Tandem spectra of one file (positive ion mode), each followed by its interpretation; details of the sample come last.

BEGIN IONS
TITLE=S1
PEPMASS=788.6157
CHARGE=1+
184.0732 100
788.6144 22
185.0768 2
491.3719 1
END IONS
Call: Lipid PC 36:1 (C44H86NO8P, [M+H]+); chains and positions are not fixed. Estimated probability 0.92. Eluted at 510 s. Energy setting: 23.
Peak formulas, by exact mass: 184.0732 = C5H15NO4P+; 788.6144 = C44H87NO8P+ precursor

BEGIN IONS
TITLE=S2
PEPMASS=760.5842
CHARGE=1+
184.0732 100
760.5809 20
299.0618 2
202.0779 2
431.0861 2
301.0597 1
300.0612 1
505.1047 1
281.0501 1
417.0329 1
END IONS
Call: Level 3: PC 34:1 | C42H82NO8P | [M+H]+. Eluted at 515 s. Energy setting: 23.
Peak formulas, by exact mass: 184.0732 = C5H15NO4P+; 760.5809 = C42H83NO8P+ precursor

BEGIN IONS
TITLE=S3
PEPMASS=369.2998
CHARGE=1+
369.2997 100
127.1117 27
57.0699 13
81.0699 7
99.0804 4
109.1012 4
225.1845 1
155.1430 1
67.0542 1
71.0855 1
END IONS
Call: Ion formula C22H41O4+; adduct and structure open. Likely class: Fatty Acyls. Estimated probability 1.00. Eluted at 506 s. Energy setting: 23.
Peak formulas, by exact mass: 57.0699 = C4H9+; 81.0699 = C6H9+; 99.0804 = C6H11O+; 109.1012 = C8H13+; 127.1117 = C8H15O+; 225.1845 = C14H25O2+ (C8H16O2 lost); 369.2997 = C22H41O4+ precursor

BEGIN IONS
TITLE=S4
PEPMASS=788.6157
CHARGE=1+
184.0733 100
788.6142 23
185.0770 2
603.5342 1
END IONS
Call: Lipid PC 36:1 (C44H86NO8P, [M+H]+); chains and positions are not fixed. Estimated probability 0.92. Eluted at 521 s. Energy setting: 23.
Peak formulas, by exact mass: 184.0733 = C5H15NO4P+; 788.6142 = C44H87NO8P+ precursor

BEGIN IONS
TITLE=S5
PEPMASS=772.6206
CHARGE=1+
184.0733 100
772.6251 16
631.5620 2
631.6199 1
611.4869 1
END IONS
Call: Ion C44H87NO7P+, likely [M+H]+ of C44H86NO7P; structure open. Likely class: Glycerophospholipids. Estimated probability 0.93. Eluted at 494 s. Energy setting: 23.
Peak formulas, by exact mass: 184.0733 = C5H15NO4P+; 772.6251 = C44H87NO7P+ precursor

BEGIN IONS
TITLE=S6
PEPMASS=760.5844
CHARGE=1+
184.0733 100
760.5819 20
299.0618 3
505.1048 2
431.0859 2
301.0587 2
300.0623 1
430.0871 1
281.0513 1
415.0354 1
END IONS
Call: Lipid: PC 34:1 (C42H82NO8P, [M+H]+). Eluted at 526 s. Energy setting: 23.
Peak formulas, by exact mass: 184.0733 = C5H15NO4P+; 760.5819 = C42H83NO8P+ precursor

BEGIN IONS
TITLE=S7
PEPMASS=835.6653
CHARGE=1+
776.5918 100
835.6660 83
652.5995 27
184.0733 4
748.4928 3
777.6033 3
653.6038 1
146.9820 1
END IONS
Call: Lipid SM 42:2;O2 (C47H93N2O6P, [M+Na]+); chains and positions are not fixed. Estimated probability 0.97. Eluted at 512 s. Energy setting: 23.
Peak formulas, by exact mass: 652.5995 = C42H79NNaO2+ (C5H14NO4P lost); 776.5918 = C44H84NNaO6P+ (C3H9N lost); 835.6660 = C47H93N2NaO6P+ precursor

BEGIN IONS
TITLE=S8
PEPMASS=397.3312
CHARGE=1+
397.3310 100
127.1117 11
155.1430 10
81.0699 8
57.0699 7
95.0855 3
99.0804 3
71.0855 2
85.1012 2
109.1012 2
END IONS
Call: Ion formula C24H45O4+; adduct and structure open. Possibly formed in the source. Estimated probability 0.99. Eluted at 495 s. Energy setting: 23.
Peak formulas, by exact mass: 57.0699 = C4H9+; 71.0855 = C5H11+; 81.0699 = C6H9+; 85.1012 = C6H13+; 95.0855 = C7H11+; 99.0804 = C6H11O+; 109.1012 = C8H13+; 127.1117 = C8H15O+; 155.1430 = C10H19O+; 397.3310 = C24H45O4+ precursor

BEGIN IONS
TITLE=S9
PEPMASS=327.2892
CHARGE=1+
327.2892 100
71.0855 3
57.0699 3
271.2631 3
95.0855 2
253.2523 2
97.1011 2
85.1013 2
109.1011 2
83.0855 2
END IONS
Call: Ion formula C20H39O3+; adduct and structure open. Likely class: Glycerolipids. Estimated probability 1.00. Eluted at 519 s. Energy setting: 23.
Peak formulas, by exact mass: 57.0699 = C4H9+; 71.0855 = C5H11+; 83.0855 = C6H11+; 85.1013 = C6H13+; 95.0855 = C7H11+; 97.1011 = C7H13+; 109.1011 = C8H13+; 253.2523 = C17H33O+ (C3H6O2 lost); 271.2631 = C17H35O2+ (C3H4O lost); 327.2892 = C20H39O3+ precursor

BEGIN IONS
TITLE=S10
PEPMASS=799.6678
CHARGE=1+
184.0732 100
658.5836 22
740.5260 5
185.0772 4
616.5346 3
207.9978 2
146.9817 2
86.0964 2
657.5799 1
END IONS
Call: Lipid SM 41:2;O2 (C46H91N2O6P, [M+H]+); chains and positions are not fixed. Estimated probability 0.98. Eluted at 498 s. Energy setting: 23.
Peak formulas, by exact mass: 184.0732 = C5H15NO4P+

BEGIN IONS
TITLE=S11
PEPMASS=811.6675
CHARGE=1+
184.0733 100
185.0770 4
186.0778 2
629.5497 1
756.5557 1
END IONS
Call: SM 42:3;O2, C47H91N2O6P, [M+H]+; sphingomyelin by its class-specific fragments. Eluted at 486 s. Energy setting: 23.
Peak formulas, by exact mass: 184.0733 = C5H15NO4P+

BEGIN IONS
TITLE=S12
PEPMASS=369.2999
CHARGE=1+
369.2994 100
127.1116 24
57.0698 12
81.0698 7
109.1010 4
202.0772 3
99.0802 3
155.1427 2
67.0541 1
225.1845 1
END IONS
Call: Ion formula C22H41O4+; adduct and structure open. Estimated probability 1.00. Eluted at 516 s. Energy setting: 23.
Peak formulas, by exact mass: 57.0698 = C4H9+; 67.0541 = C5H7+; 81.0698 = C6H9+; 99.0802 = C6H11O+; 109.1010 = C8H13+; 127.1116 = C8H15O+; 155.1427 = C10H19O+; 225.1845 = C14H25O2+ (C8H16O2 lost); 369.2994 = C22H41O4+ precursor

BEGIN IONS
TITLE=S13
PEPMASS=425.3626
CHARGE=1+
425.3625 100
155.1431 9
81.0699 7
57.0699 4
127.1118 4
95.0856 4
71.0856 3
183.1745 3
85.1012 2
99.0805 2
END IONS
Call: Ion formula C26H49O4+; adduct and structure open. Estimated probability 1.00. Eluted at 518 s. Energy setting: 23.
Peak formulas, by exact mass: 57.0699 = C4H9+; 71.0856 = C5H11+; 81.0699 = C6H9+; 85.1012 = C6H13+; 95.0856 = C7H11+; 99.0805 = C6H11O+; 127.1118 = C8H15O+; 155.1431 = C10H19O+; 183.1745 = C12H23O+; 425.3625 = C26H49O4+ precursor

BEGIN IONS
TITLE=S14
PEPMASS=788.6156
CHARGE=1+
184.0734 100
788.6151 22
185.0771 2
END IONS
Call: Lipid PC 36:1 (C44H86NO8P, [M+H]+); chains and positions are not fixed. Estimated probability 0.95. Eluted at 500 s. Energy setting: 23.
Peak formulas, by exact mass: 184.0734 = C5H15NO4P+; 788.6151 = C44H87NO8P+ precursor

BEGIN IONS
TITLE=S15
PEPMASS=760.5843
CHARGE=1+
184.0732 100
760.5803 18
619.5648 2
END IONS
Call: Ion C42H83NO8P+, likely [M+H]+ of C42H82NO8P; structure open. Estimated probability 0.94. Eluted at 494 s. Energy setting: 23.
Peak formulas, by exact mass: 184.0732 = C5H15NO4P+; 760.5803 = C42H83NO8P+ precursor

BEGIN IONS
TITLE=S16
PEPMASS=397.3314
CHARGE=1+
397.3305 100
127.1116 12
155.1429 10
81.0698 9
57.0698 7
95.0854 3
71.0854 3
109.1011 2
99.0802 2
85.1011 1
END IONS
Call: Ion formula C24H45O4+; adduct and structure open. Estimated probability 0.99. Eluted at 516 s. Energy setting: 23.
Peak formulas, by exact mass: 57.0698 = C4H9+; 71.0854 = C5H11+; 81.0698 = C6H9+; 85.1011 = C6H13+; 95.0854 = C7H11+; 99.0802 = C6H11O+; 109.1011 = C8H13+; 127.1116 = C8H15O+; 155.1429 = C10H19O+; 397.3305 = C24H45O4+ precursor

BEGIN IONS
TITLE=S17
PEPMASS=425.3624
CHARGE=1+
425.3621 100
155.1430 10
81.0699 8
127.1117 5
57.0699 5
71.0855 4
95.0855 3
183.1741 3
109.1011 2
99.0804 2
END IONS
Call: Ion formula C26H49O4+; adduct and structure open. Possibly formed in the source. Estimated probability 1.00. Eluted at 484 s. Energy setting: 23.
Peak formulas, by exact mass: 57.0699 = C4H9+; 71.0855 = C5H11+; 81.0699 = C6H9+; 95.0855 = C7H11+; 99.0804 = C6H11O+; 109.1011 = C8H13+; 127.1117 = C8H15O+; 155.1430 = C10H19O+; 183.1741 = C12H23O+; 425.3621 = C26H49O4+ precursor

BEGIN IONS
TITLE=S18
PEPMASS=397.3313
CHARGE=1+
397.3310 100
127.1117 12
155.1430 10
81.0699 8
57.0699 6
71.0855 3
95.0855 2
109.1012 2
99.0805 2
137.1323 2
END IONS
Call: Ion formula C24H45O4+; adduct and structure open. Possibly formed in the source. Estimated probability 0.99. Eluted at 527 s. Energy setting: 23.
Peak formulas, by exact mass: 57.0699 = C4H9+; 71.0855 = C5H11+; 81.0699 = C6H9+; 95.0855 = C7H11+; 99.0805 = C6H11O+; 109.1012 = C8H13+; 127.1117 = C8H15O+; 137.1323 = C10H17+; 155.1430 = C10H19O+; 397.3310 = C24H45O4+ precursor

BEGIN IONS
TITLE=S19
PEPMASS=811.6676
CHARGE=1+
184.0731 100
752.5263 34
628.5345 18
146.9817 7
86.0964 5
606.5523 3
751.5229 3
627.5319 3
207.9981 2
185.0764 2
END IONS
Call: Lipid SM 42:3;O2 (C47H91N2O6P, [M+H]+); chains and positions are not fixed. Estimated probability 0.97. Eluted at 489 s. Energy setting: 23.
Peak formulas, by exact mass: 86.0964 = C5H12N+; 184.0731 = C5H15NO4P+

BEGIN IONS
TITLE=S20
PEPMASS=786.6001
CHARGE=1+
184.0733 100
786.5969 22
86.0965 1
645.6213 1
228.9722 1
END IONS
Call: Ion formula C44H85NO8P+; adduct and structure open. Estimated probability 1.00. Eluted at 523 s. Energy setting: 23.
Peak formulas, by exact mass: 184.0733 = C5H15NO4P+; 786.5969 = C44H85NO8P+ precursor

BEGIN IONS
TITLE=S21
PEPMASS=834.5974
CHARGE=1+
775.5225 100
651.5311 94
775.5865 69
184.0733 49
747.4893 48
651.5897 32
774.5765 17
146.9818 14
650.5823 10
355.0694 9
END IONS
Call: Lipid PC 38:3 (C46H86NO8P, [M+Na]+); chains and positions are not fixed. This ion alone may not settle the call. Estimated probability 0.92. Eluted at 484 s. Energy setting: 23.
Peak formulas, by exact mass: 146.9818 = C2H5NaO4P+; 651.5897 = C39H80NaO5+ (C7H6NO3P lost); 774.5765 = C44H82NNaO6P+ (C2H4O2 lost); 775.5225 = C43H77NaO8P+ (C3H9N lost)

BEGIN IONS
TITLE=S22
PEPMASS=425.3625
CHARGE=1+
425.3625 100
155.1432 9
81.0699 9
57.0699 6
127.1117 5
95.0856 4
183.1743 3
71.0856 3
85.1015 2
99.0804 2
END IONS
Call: Ion formula C26H49O4+; adduct and structure open. Estimated probability 1.00. Eluted at 496 s. Energy setting: 23.
Peak formulas, by exact mass: 57.0699 = C4H9+; 71.0856 = C5H11+; 81.0699 = C6H9+; 85.1015 = C6H13+; 95.0856 = C7H11+; 99.0804 = C6H11O+; 127.1117 = C8H15O+; 155.1432 = C10H19O+; 183.1743 = C12H23O+; 425.3625 = C26H49O4+ precursor

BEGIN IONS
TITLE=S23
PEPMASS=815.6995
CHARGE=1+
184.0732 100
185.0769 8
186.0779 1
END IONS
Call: Lipid SM 42:1;O2 (C47H95N2O6P, [M+H]+); chains and positions are not fixed. Estimated probability 0.92. Eluted at 514 s. Energy setting: 23.
Peak formulas, by exact mass: 184.0732 = C5H15NO4P+

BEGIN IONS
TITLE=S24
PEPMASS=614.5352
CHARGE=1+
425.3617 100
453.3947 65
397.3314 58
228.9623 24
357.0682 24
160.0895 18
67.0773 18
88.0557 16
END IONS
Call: Ion C36H72NO6+, likely [M+NH4]+ of C36H68O6; structure open. Likely class: Glycerolipids. Estimated probability 0.96. Eluted at 523 s. Energy setting: 23.
Peak formulas, by exact mass: 397.3314 = C24H45O4+; 425.3617 = C26H49O4+ (C10H23NO2 lost); 453.3947 = C28H53O4+ (C8H19NO2 lost)

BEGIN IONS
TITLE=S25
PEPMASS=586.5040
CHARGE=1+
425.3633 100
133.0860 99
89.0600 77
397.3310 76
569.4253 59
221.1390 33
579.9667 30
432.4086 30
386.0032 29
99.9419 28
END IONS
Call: Ion formula C34H68NO6+; adduct and structure open. Estimated probability 0.99. Eluted at 502 s. Energy setting: 23.
Peak formulas, by exact mass: 397.3310 = C24H45O4+ (C10H23NO2 lost); 425.3633 = C26H49O4+ (C8H19NO2 lost)

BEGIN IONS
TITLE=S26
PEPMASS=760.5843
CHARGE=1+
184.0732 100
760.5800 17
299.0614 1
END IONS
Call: Ion C42H83NO8P+, likely [M+H]+ of C42H82NO8P; structure open. Likely class: Glycerophospholipids. Estimated probability 0.94. Eluted at 505 s. Energy setting: 23.
Peak formulas, by exact mass: 184.0732 = C5H15NO4P+; 760.5800 = C42H83NO8P+ precursor

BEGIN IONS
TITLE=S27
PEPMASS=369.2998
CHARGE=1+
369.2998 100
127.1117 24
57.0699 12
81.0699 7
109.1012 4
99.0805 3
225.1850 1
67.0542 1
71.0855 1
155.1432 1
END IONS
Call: Ion formula C22H41O4+; adduct and structure open. Estimated probability 1.00. Eluted at 493 s. Energy setting: 23.
Peak formulas, by exact mass: 57.0699 = C4H9+; 67.0542 = C5H7+; 71.0855 = C5H11+; 81.0699 = C6H9+; 99.0805 = C6H11O+; 109.1012 = C8H13+; 127.1117 = C8H15O+; 155.1432 = C10H19O+; 225.1850 = C14H25O2+ (C8H16O2 lost); 369.2998 = C22H41O4+ precursor

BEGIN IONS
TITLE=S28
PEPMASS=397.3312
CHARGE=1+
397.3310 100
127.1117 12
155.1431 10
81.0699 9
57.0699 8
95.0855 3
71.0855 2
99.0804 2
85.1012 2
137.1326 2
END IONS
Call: Ion formula C24H45O4+; adduct and structure open. Estimated probability 0.99. Eluted at 505 s. Energy setting: 23.
Peak formulas, by exact mass: 57.0699 = C4H9+; 71.0855 = C5H11+; 81.0699 = C6H9+; 85.1012 = C6H13+; 95.0855 = C7H11+; 99.0804 = C6H11O+; 127.1117 = C8H15O+; 137.1326 = C10H17+; 155.1431 = C10H19O+; 397.3310 = C24H45O4+ precursor

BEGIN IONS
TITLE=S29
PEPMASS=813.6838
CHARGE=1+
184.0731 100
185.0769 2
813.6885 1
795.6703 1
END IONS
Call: Lipid SM 42:2;O2 (C47H93N2O6P, [M+H]+); chains and positions are not fixed. Estimated probability 0.91. Eluted at 498 s. Energy setting: 23.
Peak formulas, by exact mass: 184.0731 = C5H15NO4P+; 813.6885 = C47H94N2O6P+ precursor

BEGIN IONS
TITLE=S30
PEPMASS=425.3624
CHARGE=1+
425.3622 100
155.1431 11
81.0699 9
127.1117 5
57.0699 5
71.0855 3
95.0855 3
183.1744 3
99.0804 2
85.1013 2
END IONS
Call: Ion formula C26H49O4+; adduct and structure open. Estimated probability 1.00. Eluted at 507 s. Energy setting: 23.
Peak formulas, by exact mass: 57.0699 = C4H9+; 71.0855 = C5H11+; 81.0699 = C6H9+; 85.1013 = C6H13+; 95.0855 = C7H11+; 99.0804 = C6H11O+; 127.1117 = C8H15O+; 155.1431 = C10H19O+; 183.1744 = C12H23O+; 425.3622 = C26H49O4+ precursor

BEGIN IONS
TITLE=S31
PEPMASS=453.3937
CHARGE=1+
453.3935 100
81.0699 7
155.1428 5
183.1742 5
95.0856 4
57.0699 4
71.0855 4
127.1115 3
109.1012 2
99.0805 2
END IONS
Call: Ion formula C28H53O4+; adduct and structure open. Possibly formed in the source. Estimated probability 0.94. Eluted at 524 s. Energy setting: 23.
Peak formulas, by exact mass: 57.0699 = C4H9+; 71.0855 = C5H11+; 81.0699 = C6H9+; 95.0856 = C7H11+; 99.0805 = C6H11O+; 109.1012 = C8H13+; 127.1115 = C8H15O+; 155.1428 = C10H19O+; 183.1742 = C12H23O+; 453.3935 = C28H53O4+ precursor

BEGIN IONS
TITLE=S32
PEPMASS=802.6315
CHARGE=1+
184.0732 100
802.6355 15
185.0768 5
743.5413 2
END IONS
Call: Ion C45H89NO8P+, likely [M+H]+ of C45H88NO8P; structure open. Estimated probability 0.95. Eluted at 517 s. Energy setting: 23.
Peak formulas, by exact mass: 184.0732 = C5H15NO4P+; 802.6355 = C45H89NO8P+ precursor

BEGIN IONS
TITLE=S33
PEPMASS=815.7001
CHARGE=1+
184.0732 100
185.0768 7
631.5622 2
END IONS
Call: Lipid SM 42:1;O2 (C47H95N2O6P, [M+H]+); chains and positions are not fixed. Estimated probability 0.97. Eluted at 524 s. Energy setting: 23.
Peak formulas, by exact mass: 184.0732 = C5H15NO4P+

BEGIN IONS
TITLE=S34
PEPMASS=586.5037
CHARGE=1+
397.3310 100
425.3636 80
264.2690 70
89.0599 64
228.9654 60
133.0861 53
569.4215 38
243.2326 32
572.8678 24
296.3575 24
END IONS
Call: Ion formula C34H68NO6+; adduct and structure open. Estimated probability 0.99. Eluted at 490 s. Energy setting: 23.
Peak formulas, by exact mass: 243.2326 = C15H31O2+; 264.2690 = C18H34N+; 397.3310 = C24H45O4+ (C10H23NO2 lost); 425.3636 = C26H49O4+ (C8H19NO2 lost)

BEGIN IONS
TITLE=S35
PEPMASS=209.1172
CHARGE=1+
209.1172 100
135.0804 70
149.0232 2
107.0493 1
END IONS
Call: Ion formula C12H17O3+; adduct and structure open. Estimated probability 0.99. Eluted at 524 s. Energy setting: 23.
Peak formulas, by exact mass: 135.0804 = C9H11O+ (C3H6O2 lost); 209.1172 = C12H17O3+ precursor

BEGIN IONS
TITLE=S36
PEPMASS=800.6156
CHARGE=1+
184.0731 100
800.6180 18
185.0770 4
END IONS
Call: Ion C45H87NO8P+, likely [M+H]+ of C45H86NO8P; structure open. Estimated probability 0.96. Eluted at 487 s. Energy setting: 23.
Peak formulas, by exact mass: 184.0731 = C5H15NO4P+; 800.6180 = C45H87NO8P+ precursor

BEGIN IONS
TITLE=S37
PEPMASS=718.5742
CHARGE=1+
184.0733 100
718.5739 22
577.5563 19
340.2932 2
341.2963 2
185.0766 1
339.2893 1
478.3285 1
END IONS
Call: Ion formula C40H81NO7P+; adduct and structure open. Estimated probability 0.99. Eluted at 479 s. Energy setting: 23.
Peak formulas, by exact mass: 184.0733 = C5H15NO4P+; 577.5563 = C38H73O3+ (C2H8NO4P lost); 718.5739 = C40H81NO7P+ precursor

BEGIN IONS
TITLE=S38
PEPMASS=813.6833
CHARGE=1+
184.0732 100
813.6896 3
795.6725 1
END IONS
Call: Ion C47H94N2O6P+, likely [M+H]+ of C47H93N2O6P; structure open. Estimated probability 0.96. Eluted at 511 s. Energy setting: 23.
Peak formulas, by exact mass: 184.0732 = C5H15NO4P+; 813.6896 = C47H94N2O6P+ precursor

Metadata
Organism or sample type: Homo sapiens
Mass spectrometer: Thermo Orbitrap Exploris 240
Material: cultured fibroblast cells
Strain: HFF-hTERT fibroblasts
Time: 24 hours post infection
Treatment: HCMV infection (TB40/E-GFP)
Sample: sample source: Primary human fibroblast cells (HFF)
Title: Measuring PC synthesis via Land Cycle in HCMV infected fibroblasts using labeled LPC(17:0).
